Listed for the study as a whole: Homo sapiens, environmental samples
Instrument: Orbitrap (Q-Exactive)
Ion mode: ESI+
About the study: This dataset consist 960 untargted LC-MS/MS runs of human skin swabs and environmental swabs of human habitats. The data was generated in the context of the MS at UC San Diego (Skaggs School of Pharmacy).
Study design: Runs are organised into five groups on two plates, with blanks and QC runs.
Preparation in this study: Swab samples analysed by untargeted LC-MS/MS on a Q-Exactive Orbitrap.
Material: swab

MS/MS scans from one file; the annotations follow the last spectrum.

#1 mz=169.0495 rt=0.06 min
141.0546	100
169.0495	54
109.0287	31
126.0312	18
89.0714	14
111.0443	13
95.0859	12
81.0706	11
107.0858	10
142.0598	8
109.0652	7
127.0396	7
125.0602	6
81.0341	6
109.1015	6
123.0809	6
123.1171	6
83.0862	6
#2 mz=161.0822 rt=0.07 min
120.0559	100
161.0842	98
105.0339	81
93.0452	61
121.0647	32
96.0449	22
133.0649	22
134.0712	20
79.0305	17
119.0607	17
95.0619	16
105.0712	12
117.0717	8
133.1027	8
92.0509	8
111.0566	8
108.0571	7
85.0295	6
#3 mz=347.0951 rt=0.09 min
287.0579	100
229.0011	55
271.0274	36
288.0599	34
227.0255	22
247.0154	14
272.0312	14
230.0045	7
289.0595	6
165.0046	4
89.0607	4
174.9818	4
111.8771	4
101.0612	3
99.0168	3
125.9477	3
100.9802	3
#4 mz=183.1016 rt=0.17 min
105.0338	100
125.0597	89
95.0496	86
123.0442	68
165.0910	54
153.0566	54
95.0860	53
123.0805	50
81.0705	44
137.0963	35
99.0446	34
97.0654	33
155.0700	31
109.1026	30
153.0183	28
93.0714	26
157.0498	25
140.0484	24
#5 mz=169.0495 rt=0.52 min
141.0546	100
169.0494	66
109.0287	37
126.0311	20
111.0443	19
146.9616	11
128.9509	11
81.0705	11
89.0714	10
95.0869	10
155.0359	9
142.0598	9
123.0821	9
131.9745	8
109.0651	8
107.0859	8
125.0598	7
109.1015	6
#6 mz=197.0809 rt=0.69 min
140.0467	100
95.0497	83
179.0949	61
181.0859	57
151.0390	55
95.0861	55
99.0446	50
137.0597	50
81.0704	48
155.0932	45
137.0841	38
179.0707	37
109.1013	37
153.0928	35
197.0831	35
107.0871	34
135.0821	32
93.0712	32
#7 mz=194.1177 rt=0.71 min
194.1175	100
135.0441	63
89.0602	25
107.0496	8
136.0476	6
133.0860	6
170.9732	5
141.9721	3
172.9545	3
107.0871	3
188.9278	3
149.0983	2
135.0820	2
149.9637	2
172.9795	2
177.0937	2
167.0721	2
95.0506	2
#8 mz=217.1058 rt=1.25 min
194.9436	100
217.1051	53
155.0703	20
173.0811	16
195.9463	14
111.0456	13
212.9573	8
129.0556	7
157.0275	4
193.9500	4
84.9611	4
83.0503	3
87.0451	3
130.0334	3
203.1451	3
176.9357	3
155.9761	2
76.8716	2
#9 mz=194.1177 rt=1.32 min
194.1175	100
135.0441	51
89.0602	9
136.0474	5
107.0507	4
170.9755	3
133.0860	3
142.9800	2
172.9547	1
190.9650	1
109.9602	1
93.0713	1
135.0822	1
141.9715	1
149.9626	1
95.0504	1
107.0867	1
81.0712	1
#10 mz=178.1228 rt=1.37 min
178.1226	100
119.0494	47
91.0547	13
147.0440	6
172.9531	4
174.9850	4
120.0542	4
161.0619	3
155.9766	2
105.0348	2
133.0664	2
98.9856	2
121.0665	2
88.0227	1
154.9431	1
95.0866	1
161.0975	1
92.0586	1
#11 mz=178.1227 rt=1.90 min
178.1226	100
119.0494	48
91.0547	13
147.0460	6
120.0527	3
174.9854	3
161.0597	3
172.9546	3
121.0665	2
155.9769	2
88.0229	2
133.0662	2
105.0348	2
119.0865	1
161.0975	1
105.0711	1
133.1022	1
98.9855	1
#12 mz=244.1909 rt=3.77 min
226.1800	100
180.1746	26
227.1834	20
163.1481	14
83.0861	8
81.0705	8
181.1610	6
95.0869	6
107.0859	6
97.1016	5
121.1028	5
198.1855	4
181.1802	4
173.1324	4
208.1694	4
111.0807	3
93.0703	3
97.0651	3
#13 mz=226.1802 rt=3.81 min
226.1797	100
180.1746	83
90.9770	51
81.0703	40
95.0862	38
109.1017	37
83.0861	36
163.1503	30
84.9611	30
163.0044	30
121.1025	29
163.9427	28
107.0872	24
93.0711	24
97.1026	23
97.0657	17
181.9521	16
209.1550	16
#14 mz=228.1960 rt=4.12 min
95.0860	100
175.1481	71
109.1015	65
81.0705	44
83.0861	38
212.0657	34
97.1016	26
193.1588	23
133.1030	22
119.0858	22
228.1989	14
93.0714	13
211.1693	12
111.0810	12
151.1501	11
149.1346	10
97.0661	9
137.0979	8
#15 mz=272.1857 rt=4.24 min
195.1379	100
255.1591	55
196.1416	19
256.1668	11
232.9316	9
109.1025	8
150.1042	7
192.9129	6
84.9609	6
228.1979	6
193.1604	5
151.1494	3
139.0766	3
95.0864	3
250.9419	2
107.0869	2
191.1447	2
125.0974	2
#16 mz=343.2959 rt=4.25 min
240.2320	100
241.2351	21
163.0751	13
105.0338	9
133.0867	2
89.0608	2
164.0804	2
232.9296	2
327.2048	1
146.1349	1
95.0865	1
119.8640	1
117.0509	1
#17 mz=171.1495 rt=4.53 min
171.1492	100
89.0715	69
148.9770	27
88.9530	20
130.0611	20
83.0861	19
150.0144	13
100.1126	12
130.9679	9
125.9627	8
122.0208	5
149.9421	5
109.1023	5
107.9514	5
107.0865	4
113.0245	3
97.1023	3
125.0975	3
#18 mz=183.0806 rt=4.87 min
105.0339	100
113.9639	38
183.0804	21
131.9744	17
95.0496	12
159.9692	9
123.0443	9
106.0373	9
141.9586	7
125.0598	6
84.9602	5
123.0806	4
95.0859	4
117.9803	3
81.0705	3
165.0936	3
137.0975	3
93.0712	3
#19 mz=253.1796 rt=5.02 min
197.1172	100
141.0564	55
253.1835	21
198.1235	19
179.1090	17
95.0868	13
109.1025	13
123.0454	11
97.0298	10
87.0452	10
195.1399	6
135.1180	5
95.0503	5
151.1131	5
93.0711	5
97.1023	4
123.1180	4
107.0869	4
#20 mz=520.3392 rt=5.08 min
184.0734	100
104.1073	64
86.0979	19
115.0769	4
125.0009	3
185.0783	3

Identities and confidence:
1 (169.0495): Ion formula C8H9O4+; adduct and structure open.
Peaks: 81.0341 = C5H5O+ | 81.0706 = C6H9+ | 109.0287 = C6H5O2+ | 111.0443 = C6H7O2+ | 125.0602 = C7H9O2+ | 126.0312 = C6H6O3+• | 127.0396 = C6H7O3+ | 141.0546 = C7H9O3+ | 169.0495 = C8H9O4+ precursor
2 (161.0822): Ion formula C8H9N4+; adduct and structure open. Estimated probability 0.97.
Peaks: 93.0452 = C5H5N2+ | 108.0571 = C5H6N3+ | 119.0607 = C7H7N2+ | 120.0559 = C6H6N3+ | 121.0647 = C6H7N3+• | 133.0649 = C7H7N3+• | 134.0712 = C7H8N3+ | 161.0842 = C8H9N4+ precursor
3 (347.0951): Unassigned.
4 (183.1016): Ion C10H15O3+, likely [M+H]+ of C10H14O3; structure open.
Peaks: 81.0705 = C6H9+ | 95.0496 = C6H7O+ | 95.0860 = C7H11+ | 97.0654 = C6H9O+ | 99.0446 = C5H7O2+ | 105.0338 = C7H5O+ | 109.1026 = C8H13+ | 123.0442 = C7H7O2+ | 123.0805 = C8H11O+ | 125.0597 = C7H9O2+ | 137.0963 = C9H13O+ | 140.0484 = C7H8O3+• | 155.0700 = C8H11O3+ | 165.0910 = C10H13O2+
5 (169.0495): Ion formula C8H9O4+; adduct and structure open. Estimated probability 1.00.
Peaks: 81.0705 = C6H9+ | 109.0287 = C6H5O2+ | 111.0443 = C6H7O2+ | 125.0598 = C7H9O2+ | 126.0311 = C6H6O3+• | 141.0546 = C7H9O3+ | 169.0494 = C8H9O4+ precursor
6 (197.0809): Ion formula C10H13O4+; adduct and structure open.
Peaks: 81.0704 = C6H9+ | 93.0712 = C7H9+ | 95.0497 = C6H7O+ | 95.0861 = C7H11+ | 99.0446 = C5H7O2+ | 109.1013 = C8H13+ | 137.0597 = C8H9O2+ | 140.0467 = C7H8O3+• | 151.0390 = C8H7O3+ | 179.0707 = C10H11O3+ | 197.0831 = C10H13O4+ precursor
7 (194.1177): Ion formula C11H16NO2+; adduct and structure open. Estimated probability 0.99.
Peaks: 107.0496 = C7H7O+ | 135.0441 = C8H7O2+ | 194.1175 = C11H16NO2+ precursor
8 (217.1058): No confident match or formula.
9 (194.1177): Ion formula C11H16NO2+; adduct and structure open. Estimated probability 0.99.
Peaks: 135.0441 = C8H7O2+ | 194.1175 = C11H16NO2+ precursor
10 (178.1228): Ion formula C11H16NO+; adduct and structure open.
Peaks: 91.0547 = C7H7+ | 105.0348 = C7H5O+ | 119.0494 = C8H7O+ | 178.1226 = C11H16NO+ precursor
11 (178.1227): Ion formula C11H16NO+; adduct and structure open. Estimated probability 1.00.
Peaks: 91.0547 = C7H7+ | 119.0494 = C8H7O+ | 178.1226 = C11H16NO+ precursor
12 (244.1909): Ion C13H26NO3+, likely [M+H]+ of C13H25NO3; structure open.
Candidates for C13H25NO3 [M+H]+, with the chance of each: 13-amino-13-oxotridecanoic acid, NC(=O)CCCCCCCCCCCC(=O)O (in silico): 0.21 | something else: 0.79
Peaks: 81.0705 = C6H9+ | 83.0861 = C6H11+ | 97.1016 = C7H13+ | 107.0859 = C8H11+ | 163.1481 = C12H19+ | 180.1746 = C12H22N+ | 198.1855 = C12H24NO+ | 226.1800 = C13H24NO2+
13 (226.1802): Ion formula C13H24NO2+; adduct and structure open.
Peaks: 81.0703 = C6H9+ | 83.0861 = C6H11+ | 93.0711 = C7H9+ | 95.0862 = C7H11+ | 97.0657 = C6H9O+ | 109.1017 = C8H13+ | 121.1025 = C9H13+ | 180.1746 = C12H22N+ | 209.1550 = C13H21O2+ | 226.1797 = C13H24NO2+ precursor
14 (228.1960): Ion formula C13H26NO2+; adduct and structure open.
Peaks: 81.0705 = C6H9+ | 83.0861 = C6H11+ | 95.0860 = C7H11+ | 97.0661 = C6H9O+ | 97.1016 = C7H13+ | 109.1015 = C8H13+ | 111.0810 = C7H11O+ | 119.0858 = C9H11+ | 175.1481 = C13H19+ | 193.1588 = C13H21O+ | 211.1693 = C13H23O2+ | 228.1989 = C13H26NO2+ precursor
15 (272.1857): Ion formula C14H26NO4+; adduct and structure open. Estimated probability 0.99.
Peaks: 109.1025 = C8H13+ | 193.1604 = C13H21O+ | 195.1379 = C12H19O2+ | 228.1979 = C13H26NO2+ | 255.1591 = C14H23O4+
16 (343.2959): Ion formula C19H39N2O3+; adduct and structure open.
Peaks: 105.0338 = C7H5O+ | 163.0751 = C10H11O2+ | 240.2320 = C15H30NO+
17 (171.1495): Ion C9H19N2O+, likely [M+H]+ of C9H18N2O; structure open. Estimated probability 0.92.
Candidates for C9H18N2O [M+H]+, with the chance of each: 1-Cyclohexyl-3-ethylurea, CCNC(=O)NC1CCCCC1: 0.13 | something else: 0.87
Peaks: 83.0861 = C6H11+ | 89.0715 = C3H9N2O+ | 97.1023 = C7H13+ | 100.1126 = C6H14N+ | 107.0865 = C8H11+ | 109.1023 = C8H13+ | 125.0975 = C8H13O+ | 171.1492 = C9H19N2O+ precursor
18 (183.0806): C13H10O, seen as [M+H]+; assigned to Benzophenone, O=C(c1ccccc1)c1ccccc1. Likely class: Benzene and substituted derivatives. Estimated probability 0.96.
Candidates for C13H10O [M+H]+, with the chance of each: Benzophenone, O=C(c1ccccc1)c1ccccc1: 0.96 | something else: 0.04
Peaks: 95.0496 = C6H7O+ | 105.0339 = C7H5O+ benzoyl | 183.0804 = C13H11O+ precursor
19 (253.1796): Ion C15H25O3+, likely [M+H]+ of C15H24O3; structure open.
Peaks: 87.0452 = C4H7O2+ | 93.0711 = C7H9+ | 95.0503 = C6H7O+ | 95.0868 = C7H11+ | 97.0298 = C5H5O2+ | 97.1023 = C7H13+ | 109.1025 = C8H13+ | 123.0454 = C7H7O2+ | 135.1180 = C10H15+ | 151.1131 = C10H15O+ | 197.1172 = C11H17O3+ | 253.1835 = C15H25O3+ precursor
20 (520.3392): Fragments are those of a lysophosphatidylcholine. Mass fits LPC 18:2, C26H50NO7P, as [M+H]+.
Peaks: 104.1073 = C5H14NO+ | 184.0734 = C5H15NO4P+
